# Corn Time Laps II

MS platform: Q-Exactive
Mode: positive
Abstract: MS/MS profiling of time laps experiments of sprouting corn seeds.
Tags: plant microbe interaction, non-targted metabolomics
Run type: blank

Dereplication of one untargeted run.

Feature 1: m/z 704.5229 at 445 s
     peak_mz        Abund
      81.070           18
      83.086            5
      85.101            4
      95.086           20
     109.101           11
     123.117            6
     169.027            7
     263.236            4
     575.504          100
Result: The ion is C38H75NO8P+. Class: Glycerophospholipids.
Assigned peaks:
81.070 = C6H9+
83.086 = C6H11+
85.101 = C6H13+
95.086 = C7H11+
109.101 = C8H13+
123.117 = C9H15+
169.027 = C4H10O5P+
263.236 = C18H31O+
575.504 = C37H67O4+

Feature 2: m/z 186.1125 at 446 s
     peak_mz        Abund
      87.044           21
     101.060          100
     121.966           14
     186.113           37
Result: The ion is C9H16NO3+.
Assigned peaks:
87.044 = C4H7O2+ (C5H9NO lost)
101.060 = C5H9O2+ (C4H7NO lost)
186.113 = C9H16NO3+ (precursor)

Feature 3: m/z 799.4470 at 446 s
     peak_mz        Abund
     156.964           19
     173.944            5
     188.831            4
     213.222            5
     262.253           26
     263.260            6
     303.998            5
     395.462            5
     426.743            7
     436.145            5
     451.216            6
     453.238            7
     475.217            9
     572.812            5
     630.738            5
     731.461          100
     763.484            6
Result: Unknown.

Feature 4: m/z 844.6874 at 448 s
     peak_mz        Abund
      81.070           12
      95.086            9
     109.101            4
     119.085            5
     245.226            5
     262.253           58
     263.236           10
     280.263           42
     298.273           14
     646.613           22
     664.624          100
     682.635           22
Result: C48H94NO10+; most likely C48H93NO10 as [M+H]+. No structure assigned. Class: Sphingolipids.
Assigned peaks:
81.070 = C6H9+
95.086 = C7H11+
109.101 = C8H13+
119.085 = C9H11+
245.226 = C18H29+
262.253 = C18H32N+
263.236 = C18H31O+
280.263 = C18H34NO+
298.273 = C18H36NO2+
646.613 = C42H80NO3+
664.624 = C42H82NO4+
682.635 = C42H84NO5+

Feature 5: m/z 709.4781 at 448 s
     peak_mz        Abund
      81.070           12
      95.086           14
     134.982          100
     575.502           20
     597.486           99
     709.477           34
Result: C38H71NaO8P+; most likely C38H71O8P as [M+Na]+. No structure assigned. Class: Glycerophospholipids.
Structure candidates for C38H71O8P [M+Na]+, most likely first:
CCCCCC=CCC=CCCCCCCCC(=O)OC(COC(=O)CCCCCCCCCCCCCCC)COP(=O)(O)OC 0.30
CCCCCC=CCC=CCCCCCCCC(=O)OCC(COP(=O)(O)OC)OC(=O)CCCCCCCCCCCCCCC (in silico) 0.05
CCCCCCC=CCC=CCCCCCCCC(=O)OC(COC(=O)CCCCCCCCCCCCCC)COP(=O)(O)OC 0.04
CCCCCC=CCC=CCCCCCCCCCC(=O)OC(COC(=O)CCCCCCCCCCCCC)COP(=O)(O)OC 0.03
not listed 0.58
Assigned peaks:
81.070 = C6H9+
95.086 = C7H11+
134.982 = CH5NaO4P+
709.477 = C38H71NaO8P+ (precursor)
